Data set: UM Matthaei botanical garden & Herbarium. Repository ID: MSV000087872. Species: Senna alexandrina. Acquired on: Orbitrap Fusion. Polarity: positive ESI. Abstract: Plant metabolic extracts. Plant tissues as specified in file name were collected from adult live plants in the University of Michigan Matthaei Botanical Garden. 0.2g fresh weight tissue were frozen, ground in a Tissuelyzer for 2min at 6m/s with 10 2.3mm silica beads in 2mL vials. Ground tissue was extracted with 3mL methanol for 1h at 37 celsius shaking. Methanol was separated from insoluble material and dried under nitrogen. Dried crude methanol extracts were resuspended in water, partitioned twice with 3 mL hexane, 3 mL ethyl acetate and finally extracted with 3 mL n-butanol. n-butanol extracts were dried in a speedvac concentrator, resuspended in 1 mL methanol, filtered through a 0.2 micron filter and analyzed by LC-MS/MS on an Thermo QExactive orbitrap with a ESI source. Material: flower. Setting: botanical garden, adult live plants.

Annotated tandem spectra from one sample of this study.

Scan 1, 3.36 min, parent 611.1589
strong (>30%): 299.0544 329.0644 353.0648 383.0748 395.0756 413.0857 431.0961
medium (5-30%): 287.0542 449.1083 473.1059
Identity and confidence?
The ion is C27H31O16+.
Peak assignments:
287.0542 C15H11O6+
299.0544 C16H11O6+
329.0644 C17H13O7+
353.0648 C19H13O7+
383.0748 C20H15O8+
413.0857 C21H17O9+ (C6H14O7 lost)
431.0961 C21H19O10+ (C6H12O6 lost)
449.1083 C21H21O11+ (C6H10O5 lost)
473.1059 C23H21O11+ (C4H10O5 lost)

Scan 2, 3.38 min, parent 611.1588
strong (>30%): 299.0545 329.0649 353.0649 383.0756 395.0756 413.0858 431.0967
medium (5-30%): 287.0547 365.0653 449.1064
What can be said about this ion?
The ion is C27H31O16+. Likely class: Flavonoids.
Peak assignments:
287.0547 C15H11O6+
299.0545 C16H11O6+
329.0649 C17H13O7+
353.0649 C19H13O7+
383.0756 C20H15O8+
413.0858 C21H17O9+ (C6H14O7 lost)
431.0967 C21H19O10+ (C6H12O6 lost)
449.1064 C21H21O11+ (C6H10O5 lost)

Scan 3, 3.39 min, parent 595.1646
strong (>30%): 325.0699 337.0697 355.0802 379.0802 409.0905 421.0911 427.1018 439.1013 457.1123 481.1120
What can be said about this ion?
Level 2: Vicenin 2 | C27H30O15 | [M+H]+ | O=c1cc(-c2ccc(O)cc2)oc2c(C3OC(CO)C(O)C(O)C3O)c(O)c(C3OC(CO)C(O)C(O)C3O)c(O)c12.
Peak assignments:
325.0699 C18H13O6+
337.0697 C19H13O6+
355.0802 C19H15O7+
427.1018 C22H19O9+ (C5H12O6 lost)
457.1123 C23H21O10+ (C4H10O5 lost)
481.1120 C25H21O10+ (C2H10O5 lost)

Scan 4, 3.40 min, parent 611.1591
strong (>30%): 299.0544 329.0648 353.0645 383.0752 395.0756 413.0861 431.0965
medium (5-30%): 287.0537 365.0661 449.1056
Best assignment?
The ion is C27H31O16+. Likely class: Flavonoids.
Peak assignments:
299.0544 C16H11O6+
329.0648 C17H13O7+
353.0645 C19H13O7+
383.0752 C20H15O8+
413.0861 C21H17O9+ (C6H14O7 lost)
431.0965 C21H19O10+ (C6H12O6 lost)

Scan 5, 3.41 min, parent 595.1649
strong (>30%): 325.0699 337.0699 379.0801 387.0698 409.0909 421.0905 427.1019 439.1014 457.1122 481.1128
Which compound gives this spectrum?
Vicenin 2, C27H30O15, [M+H]+, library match (level 2). SMILES O=c1cc(-c2ccc(O)cc2)oc2c(C3OC(CO)C(O)C(O)C3O)c(O)c(C3OC(CO)C(O)C(O)C3O)c(O)c12.
Peak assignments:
325.0699 C18H13O6+
337.0699 C19H13O6+
427.1019 C22H19O9+ (C5H12O6 lost)
457.1122 C23H21O10+ (C4H10O5 lost)
481.1128 C25H21O10+ (C2H10O5 lost)

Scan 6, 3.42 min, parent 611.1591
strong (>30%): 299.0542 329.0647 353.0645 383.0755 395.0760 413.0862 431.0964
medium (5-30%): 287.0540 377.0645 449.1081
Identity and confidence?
The ion is C27H31O16+.
Peak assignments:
287.0540 C15H11O6+
299.0542 C16H11O6+
329.0647 C17H13O7+
353.0645 C19H13O7+
383.0755 C20H15O8+
413.0862 C21H17O9+ (C6H14O7 lost)
431.0964 C21H19O10+ (C6H12O6 lost)
449.1081 C21H21O11+ (C6H10O5 lost)

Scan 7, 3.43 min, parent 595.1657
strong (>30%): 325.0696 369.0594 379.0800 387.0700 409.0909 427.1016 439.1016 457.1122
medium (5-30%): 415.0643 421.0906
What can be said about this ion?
The ion is C27H31O15+.
Peak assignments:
325.0696 C18H13O6+
369.0594 C19H13O8+
387.0700 C19H15O9+
415.0643 C20H15O10+ (C7H16O5 lost)
427.1016 C22H19O9+ (C5H12O6 lost)
457.1122 C23H21O10+ (C4H10O5 lost)

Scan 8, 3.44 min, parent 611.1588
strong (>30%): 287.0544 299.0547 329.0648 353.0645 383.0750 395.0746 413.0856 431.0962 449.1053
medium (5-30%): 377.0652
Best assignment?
The ion is C27H31O16+.
Peak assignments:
287.0544 C15H11O6+
299.0547 C16H11O6+
329.0648 C17H13O7+
353.0645 C19H13O7+
383.0750 C20H15O8+
413.0856 C21H17O9+ (C6H14O7 lost)
431.0962 C21H19O10+ (C6H12O6 lost)
